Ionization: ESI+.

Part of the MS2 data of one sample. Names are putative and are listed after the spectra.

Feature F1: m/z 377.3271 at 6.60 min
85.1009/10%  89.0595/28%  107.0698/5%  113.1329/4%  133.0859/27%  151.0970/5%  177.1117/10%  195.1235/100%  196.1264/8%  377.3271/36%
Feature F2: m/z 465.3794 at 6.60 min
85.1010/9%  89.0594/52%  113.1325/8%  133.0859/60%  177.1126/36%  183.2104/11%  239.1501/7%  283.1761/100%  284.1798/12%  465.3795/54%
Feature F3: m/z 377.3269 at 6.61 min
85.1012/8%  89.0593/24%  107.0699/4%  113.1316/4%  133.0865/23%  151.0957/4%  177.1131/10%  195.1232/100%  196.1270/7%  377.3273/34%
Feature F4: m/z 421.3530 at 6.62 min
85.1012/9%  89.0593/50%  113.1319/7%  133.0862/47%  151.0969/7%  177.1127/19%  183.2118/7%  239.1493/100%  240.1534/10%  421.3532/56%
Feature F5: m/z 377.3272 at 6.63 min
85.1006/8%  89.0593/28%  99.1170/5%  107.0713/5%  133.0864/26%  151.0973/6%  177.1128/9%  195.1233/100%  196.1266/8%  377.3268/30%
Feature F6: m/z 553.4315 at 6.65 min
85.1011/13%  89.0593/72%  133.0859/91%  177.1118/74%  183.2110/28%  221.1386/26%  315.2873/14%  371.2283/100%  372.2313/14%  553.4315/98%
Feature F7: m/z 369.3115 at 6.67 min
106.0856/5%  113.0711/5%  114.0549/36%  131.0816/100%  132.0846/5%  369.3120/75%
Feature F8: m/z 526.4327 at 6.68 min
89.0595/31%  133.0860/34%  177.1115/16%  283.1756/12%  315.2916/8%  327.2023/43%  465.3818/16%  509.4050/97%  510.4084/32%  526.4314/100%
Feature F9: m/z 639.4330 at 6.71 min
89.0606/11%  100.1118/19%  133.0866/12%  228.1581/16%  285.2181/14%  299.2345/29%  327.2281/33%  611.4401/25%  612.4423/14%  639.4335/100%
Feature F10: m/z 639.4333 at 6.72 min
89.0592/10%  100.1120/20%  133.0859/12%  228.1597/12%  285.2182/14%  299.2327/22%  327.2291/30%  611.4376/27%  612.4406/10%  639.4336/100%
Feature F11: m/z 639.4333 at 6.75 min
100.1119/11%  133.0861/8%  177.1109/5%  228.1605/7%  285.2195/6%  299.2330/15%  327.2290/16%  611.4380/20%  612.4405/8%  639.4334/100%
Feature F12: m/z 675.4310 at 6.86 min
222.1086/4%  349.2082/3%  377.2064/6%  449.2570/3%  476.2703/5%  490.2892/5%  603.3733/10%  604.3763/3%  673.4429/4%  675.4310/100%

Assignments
F1 (377.3271): Ion C21H45O5+, likely [M+H]+ of C21H44O5; structure open.
Peak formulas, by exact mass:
  377.3271: precursor
  195.1235: C8H19O5+
  151.0970: C6H15O4+
  107.0698: C4H11O3+
  85.1009: C6H13+
Structure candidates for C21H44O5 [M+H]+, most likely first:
  43% 2-[2-[2-(2-tridecoxyethoxy)ethoxy]ethoxy]ethanol, CCCCCCCCCCCCCOCCOCCOCCOCCO
  5% 2-[2-[2-[2-(11-methyldodecoxy)ethoxy]ethoxy]ethoxy]ethanol, CC(C)CCCCCCCCCCOCCOCCOCCOCCO
  52% something else
F2 (465.3794): Ion C25H53O7+, likely [M+H]+ of C25H52O7; structure open.
Peak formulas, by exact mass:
  465.3795: precursor
  283.1761: C12H27O7+
  239.1501: C10H23O6+
  183.2104: C13H27+
  113.1325: C8H17+
  85.1010: C6H13+
Structure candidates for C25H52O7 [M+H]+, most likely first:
  34% CCCCCCCCCCCCCOCCOCCOCCOCCOCCOCCO
  13% CC(C)CCCCCCCCCCOCCOCCOCCOCCOCCOCCO
  53% something else
F3 (377.3269): Ion C21H45O5+, likely [M+H]+ of C21H44O5; structure open. Class: Organooxygen compounds.
Peak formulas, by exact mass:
  377.3273: precursor
  195.1232: C8H19O5+
  151.0957: C6H15O4+
  85.1012: C6H13+
Structure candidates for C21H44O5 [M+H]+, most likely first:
  43% 2-[2-[2-(2-tridecoxyethoxy)ethoxy]ethoxy]ethanol, CCCCCCCCCCCCCOCCOCCOCCOCCO
  5% 2-[2-[2-[2-(11-methyldodecoxy)ethoxy]ethoxy]ethoxy]ethanol, CC(C)CCCCCCCCCCOCCOCCOCCOCCO
  52% something else
F4 (421.3530): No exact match. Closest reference: Laureth-5, CCCCCCCCCCCCOCCOCCOCCOCCOCCO ([M+H]+ 407.3367), shifted by +14.0157 (+CH2). Ion C23H49O6+, neutral C23H48O6. Reads as one more CH2 (methylated form or homolog).
Peak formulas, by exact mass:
  421.3532: precursor
  239.1493: C10H23O6+
  183.2118: C13H27+
  151.0969: C6H15O4+
  113.1319: C8H17+
  85.1012: C6H13+
F5 (377.3272): Ion C21H45O5+, likely [M+H]+ of C21H44O5; structure open.
Peak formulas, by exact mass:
  377.3268: precursor
  195.1233: C8H19O5+
  151.0973: C6H15O4+
  107.0713: C4H11O3+
  99.1170: C7H15+
  85.1006: C6H13+
Structure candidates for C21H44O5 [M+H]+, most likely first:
  43% 2-[2-[2-(2-tridecoxyethoxy)ethoxy]ethoxy]ethanol, CCCCCCCCCCCCCOCCOCCOCCOCCO
  5% 2-[2-[2-[2-(11-methyldodecoxy)ethoxy]ethoxy]ethoxy]ethanol, CC(C)CCCCCCCCCCOCCOCCOCCOCCO
  52% something else
F6 (553.4315): Ion C29H61O9+, likely [M+H]+ of C29H60O9; structure open.
Peak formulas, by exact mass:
  553.4315: precursor
  371.2283: C16H35O9+
  221.1386: C10H21O5+
  183.2110: C13H27+
  177.1118: C8H17O4+
  133.0859: C6H13O3+
  89.0593: C4H9O2+
  85.1011: C6H13+
Structure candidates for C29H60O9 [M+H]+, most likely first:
  36% CCCCCCCCCCCCCOCCOCCOCCOCCOCCOCCOCCOCCO
  5% CC(C)CCCCCCCCCCOCCOCCOCCOCCOCCOCCOCCOCCO
  59% something else
F7 (369.3115): Tentative composition C21H41N2O3+.
Peak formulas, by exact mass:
  369.3120: precursor
  131.0816: C5H11N2O2+
  114.0549: C5H8NO2+
  113.0711: C5H9N2O+
  106.0856: C4H12NO2+
F8 (526.4327): Ion C27H60NO8+, likely [M+NH4]+ of C27H56O8; structure open.
Peak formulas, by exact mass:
  526.4314: precursor
  509.4050: C27H57O8+ loss of NH3
  327.2023: C14H31O8+
  283.1756: C12H27O7+
Structure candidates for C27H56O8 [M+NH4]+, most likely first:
  23% CCCCCCCCCCCCCOCCOCCOCCOCCOCCOCCOCCO
  16% CC(C)CCCCCCCCCCOCCOCCOCCOCCOCCOCCOCCO
  61% something else
F9 (639.4330): Ion C33H59N4O8+, likely [M+H]+ of C33H58N4O8; structure open.
Peak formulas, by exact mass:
  639.4335: precursor
  611.4401: C32H59N4O7+ loss of CO
  327.2281: C17H31N2O4+
  285.2181: C15H29N2O3+
  100.1118: C6H14N+
Structure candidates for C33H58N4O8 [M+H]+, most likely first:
  22% Sporidesmolide-I, CC(C)CC1N=C(O)C(C(C)C)N=C(O)C(C(C)C)OC(=O)C(CC(C)C)N(C)C(=O)C(C(C)C)N=C(O)C(C(C)C)OC1=O
  13% CC(C)CC1NC(=O)C(C(C)C)NC(=O)CC(C)COC(=O)C(CC(C)C)N(C)C(=O)C(C(C)C)NC(=O)C(C(C)C)OC1=O
  65% something else
F10 (639.4333): Ion C33H59N4O8+, likely [M+H]+ of C33H58N4O8; structure open. Class: Peptidomimetics.
Peak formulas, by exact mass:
  639.4336: precursor
  611.4376: C32H59N4O7+ loss of CO
  327.2291: C17H31N2O4+
  299.2327: C16H31N2O3+
  285.2182: C15H29N2O3+
  228.1597: C12H22NO3+
  100.1120: C6H14N+
Structure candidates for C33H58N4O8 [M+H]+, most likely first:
  22% Sporidesmolide-I, CC(C)CC1N=C(O)C(C(C)C)N=C(O)C(C(C)C)OC(=O)C(CC(C)C)N(C)C(=O)C(C(C)C)N=C(O)C(C(C)C)OC1=O
  13% CC(C)CC1NC(=O)C(C(C)C)NC(=O)CC(C)COC(=O)C(CC(C)C)N(C)C(=O)C(C(C)C)NC(=O)C(C(C)C)OC1=O
  65% something else
F11 (639.4333): Ion C33H59N4O8+, likely [M+H]+ of C33H58N4O8; structure open.
Peak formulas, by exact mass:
  639.4334: precursor
  611.4380: C32H59N4O7+ loss of CO
  327.2290: C17H31N2O4+
  299.2330: C16H31N2O3+
  285.2195: C18H27N3+•
  228.1605: C12H22NO3+
  100.1119: C6H14N+
Structure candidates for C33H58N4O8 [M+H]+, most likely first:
  22% Sporidesmolide-I, CC(C)CC1N=C(O)C(C(C)C)N=C(O)C(C(C)C)OC(=O)C(CC(C)C)N(C)C(=O)C(C(C)C)N=C(O)C(C(C)C)OC1=O
  13% CC(C)CC1NC(=O)C(C(C)C)NC(=O)CC(C)COC(=O)C(CC(C)C)N(C)C(=O)C(C(C)C)NC(=O)C(C(C)C)OC1=O
  65% something else
F12 (675.4310): Ion C34H60N4NaO8+, likely [M+Na]+ of C34H60N4O8; structure open. Class: Peptidomimetics.
Peak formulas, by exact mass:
  675.4310: precursor
  603.3733: C30H52N4NaO7+ loss of C4H8O
  490.2892: C24H41N3NaO6+
  349.2082: C14H29N4O6+
  222.1086: C7H16N3O5+
Structure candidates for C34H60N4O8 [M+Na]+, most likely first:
  6% CC(C)CC1NC(=O)C(C(C)C)NC(=O)C(C(C)C)OC(=O)C(CC(C)C)N(C)C(=O)C(C(C)C)NC(=O)C(CC(C)C)OC1=O
  5% Sporidesmolide II, CCC(C)C1N=C(O)C(C(C)C)OC(=O)C(CC(C)C)N(C)C(=O)C(C(C)C)N=C(O)C(C(C)C)OC(=O)C(CC(C)C)N=C1O
  4% CC(C)CC1C(=O)OC(C(C)C)C(=O)NC(C(C)C)C(=O)N(C)C(CC(C)C)C(=O)OC(C(C)C)C(=O)NC(C(C)C)C(=O)N1C (in silico)
  3% CCC(C)C1C(=O)OC(C(C)C)C(=O)NC(C(C)C)C(=O)N(C)C(CC(C)C)C(=O)OC(C(C)C)C(=O)NC(C(C)C)C(=O)N1C (in silico)
  82% something else
